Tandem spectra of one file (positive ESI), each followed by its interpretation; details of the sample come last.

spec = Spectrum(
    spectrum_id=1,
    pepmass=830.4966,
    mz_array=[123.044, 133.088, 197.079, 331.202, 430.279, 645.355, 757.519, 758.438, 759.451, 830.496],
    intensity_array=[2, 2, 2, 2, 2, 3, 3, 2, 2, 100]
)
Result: Unknown. RT 404 s.

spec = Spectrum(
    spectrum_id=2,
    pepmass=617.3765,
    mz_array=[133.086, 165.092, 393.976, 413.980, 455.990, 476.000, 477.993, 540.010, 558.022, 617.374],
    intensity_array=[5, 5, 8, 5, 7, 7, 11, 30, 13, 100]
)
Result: Unknown. RT 416 s.

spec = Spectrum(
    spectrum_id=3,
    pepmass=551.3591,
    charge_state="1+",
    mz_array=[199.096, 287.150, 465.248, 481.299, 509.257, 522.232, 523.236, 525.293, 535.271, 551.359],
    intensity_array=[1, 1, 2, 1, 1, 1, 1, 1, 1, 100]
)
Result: Likely formula C29H52O8 ([M+Na]+, ion C29H52NaO8+). Likely class: Benzene and substituted derivatives. RT 422 s.
Structure candidates for C29H52O8 [M+Na]+, most likely first: CCCCCCC(C)(C)c1ccc(OCCOCCOCCOCCOCCOCCOCCO)cc1 (44%); CCC(C)(C)CC(C)(C)c1ccc(OCCOCCOCCOCCOCCOCCOCCO)cc1 (in silico) (3%); other (53%)

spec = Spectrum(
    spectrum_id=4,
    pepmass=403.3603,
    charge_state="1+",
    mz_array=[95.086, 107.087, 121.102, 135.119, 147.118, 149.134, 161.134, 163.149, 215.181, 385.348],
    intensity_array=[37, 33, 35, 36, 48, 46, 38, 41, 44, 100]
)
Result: Ion formula C27H47O2+; adduct and structure open. RT 427 s.
Structure candidates, most likely first: CC(CO)CCCC(C)C1CCC2C3CCC4CC(O)CCC4(C)C3CC(O)C12C as [M+H-H2O]+ (in silico) (6%); 26-hydroxycholesterol, CC(CO)CCCC(C)C1CCC2C3CC=C4CC(O)CCC4(C)C3CCC12C as [M+H]+ (4%); CC(CO)CCCC(C)C1CCC2C3CC(O)C4CC(O)CCC4(C)C3CCC12C as [M+H-H2O]+ (4%); other (86%)

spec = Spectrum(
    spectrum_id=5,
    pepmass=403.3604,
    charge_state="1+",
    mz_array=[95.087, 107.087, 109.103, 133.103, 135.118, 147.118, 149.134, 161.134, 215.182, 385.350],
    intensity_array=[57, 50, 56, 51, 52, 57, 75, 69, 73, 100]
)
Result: Ion formula C27H47O2+; adduct and structure open. Likely class: Steroids and steroid derivatives. RT 435 s.
Structure candidates, most likely first: CC(CO)CCCC(C)C1CCC2C3CCC4CC(O)CCC4(C)C3CC(O)C12C as [M+H-H2O]+ (in silico) (6%); 26-hydroxycholesterol, CC(CO)CCCC(C)C1CCC2C3CC=C4CC(O)CCC4(C)C3CCC12C as [M+H]+ (4%); CC(CO)CCCC(C)C1CCC2C3CC(O)C4CC(O)CCC4(C)C3CCC12C as [M+H-H2O]+ (4%); other (86%)

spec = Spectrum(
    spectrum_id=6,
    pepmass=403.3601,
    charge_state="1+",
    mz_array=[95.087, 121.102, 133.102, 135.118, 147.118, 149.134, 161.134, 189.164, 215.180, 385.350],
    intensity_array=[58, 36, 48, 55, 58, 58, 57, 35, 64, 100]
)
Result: Main product ions: 385.350 C27H45O+, 215.180 C16H23+, 161.134 C12H17+, 149.134 C11H17+, 147.118 C11H15+, 95.087 C7H11+. Ion formula C27H47O2+; adduct and structure open. Likely class: Steroids and steroid derivatives. RT 437 s.
Structure candidates, most likely first: CC(CO)CCCC(C)C1CCC2C3CCC4CC(O)CCC4(C)C3CC(O)C12C as [M+H-H2O]+ (in silico) (6%); 26-hydroxycholesterol, CC(CO)CCCC(C)C1CCC2C3CC=C4CC(O)CCC4(C)C3CCC12C as [M+H]+ (4%); CC(CO)CCCC(C)C1CCC2C3CC(O)C4CC(O)CCC4(C)C3CCC12C as [M+H-H2O]+ (4%); other (86%)

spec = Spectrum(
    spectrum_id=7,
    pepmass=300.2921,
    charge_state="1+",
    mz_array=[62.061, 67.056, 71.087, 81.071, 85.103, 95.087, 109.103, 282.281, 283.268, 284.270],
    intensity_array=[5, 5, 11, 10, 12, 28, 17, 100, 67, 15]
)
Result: Losses: H3N (ammonia) to 283.268, H2O (water) to 282.281. Formula C18H37NO2, ion [M+H]+. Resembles Palmitoylethanolamide (CCCCCCCCCCCCCCCC(=O)NCCO) but not peak for peak; possibly an isomer. Chain isomers are possible. Compound class: Organic acids and derivatives > Carboximidic acids and derivatives. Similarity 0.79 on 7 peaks. RT 443 s.

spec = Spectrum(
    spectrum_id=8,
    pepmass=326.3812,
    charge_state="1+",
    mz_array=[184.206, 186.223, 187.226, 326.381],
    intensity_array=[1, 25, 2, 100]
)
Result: [M]+ of C22H48N: Didecyl-dimethylammonium, CCCCCCCCCC[N+](C)(C)CCCCCCCCCC, or an isomer much like it. Likely class: Organonitrogen compounds. RT 447 s.
Structure candidates for C22H48N [M]+, most likely first: Didecyl-dimethylammonium, CCCCCCCCCC[N+](C)(C)CCCCCCCCCC (96%); other (4%)

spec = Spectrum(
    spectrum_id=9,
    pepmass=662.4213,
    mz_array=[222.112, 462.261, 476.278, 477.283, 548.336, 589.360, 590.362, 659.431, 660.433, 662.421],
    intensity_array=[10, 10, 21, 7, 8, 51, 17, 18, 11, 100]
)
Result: Unknown. RT 453 s.

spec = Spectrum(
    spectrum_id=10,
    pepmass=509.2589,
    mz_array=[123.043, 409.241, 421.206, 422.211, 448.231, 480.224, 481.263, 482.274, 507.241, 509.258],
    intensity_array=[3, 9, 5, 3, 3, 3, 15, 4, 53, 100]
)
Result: Unassigned. RT 472 s.

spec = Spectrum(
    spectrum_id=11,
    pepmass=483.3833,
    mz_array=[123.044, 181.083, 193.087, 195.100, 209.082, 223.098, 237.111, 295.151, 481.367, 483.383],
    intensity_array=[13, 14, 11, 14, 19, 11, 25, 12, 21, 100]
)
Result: Unassigned. RT 482 s.

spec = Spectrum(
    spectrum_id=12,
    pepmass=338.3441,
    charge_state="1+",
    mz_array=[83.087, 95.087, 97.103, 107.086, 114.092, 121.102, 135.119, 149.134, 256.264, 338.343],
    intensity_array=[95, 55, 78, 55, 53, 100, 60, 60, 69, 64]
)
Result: Ion formula C22H44NO+; adduct and structure open. Likely class: Fatty Acyls. RT 544 s.

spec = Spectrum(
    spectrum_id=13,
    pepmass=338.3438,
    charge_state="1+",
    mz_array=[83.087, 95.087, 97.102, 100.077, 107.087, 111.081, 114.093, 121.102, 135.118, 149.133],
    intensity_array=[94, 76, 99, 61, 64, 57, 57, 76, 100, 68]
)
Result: Lipid FA 22:1 amide (C22H43NO, [M+H]+), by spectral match. RT 547 s.

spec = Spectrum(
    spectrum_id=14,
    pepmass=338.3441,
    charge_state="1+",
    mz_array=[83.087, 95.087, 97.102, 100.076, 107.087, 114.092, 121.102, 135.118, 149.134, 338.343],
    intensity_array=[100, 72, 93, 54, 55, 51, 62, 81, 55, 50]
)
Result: Peaks explained: 135.118 C10H15+, 97.102 C7H13+, 95.087 C7H11+, 83.087 C6H11+. Ion formula C22H44NO+; adduct and structure open. Likely class: Fatty Acyls. RT 549 s.

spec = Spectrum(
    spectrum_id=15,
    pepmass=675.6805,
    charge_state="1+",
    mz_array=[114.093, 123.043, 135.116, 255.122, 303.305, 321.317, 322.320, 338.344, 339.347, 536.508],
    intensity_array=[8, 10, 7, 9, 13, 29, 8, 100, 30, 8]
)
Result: Ion formula C44H87N2O2+; adduct and structure open. RT 549 s.

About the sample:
Organism or sample type: Ceratotherium simum simum
Acquired on: maXis
Preparation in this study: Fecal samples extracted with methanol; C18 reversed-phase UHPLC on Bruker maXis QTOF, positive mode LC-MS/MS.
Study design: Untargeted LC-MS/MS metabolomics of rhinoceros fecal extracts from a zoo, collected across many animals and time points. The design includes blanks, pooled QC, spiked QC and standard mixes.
Material: feces
Method: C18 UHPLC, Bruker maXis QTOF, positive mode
Extract: methanol
Title: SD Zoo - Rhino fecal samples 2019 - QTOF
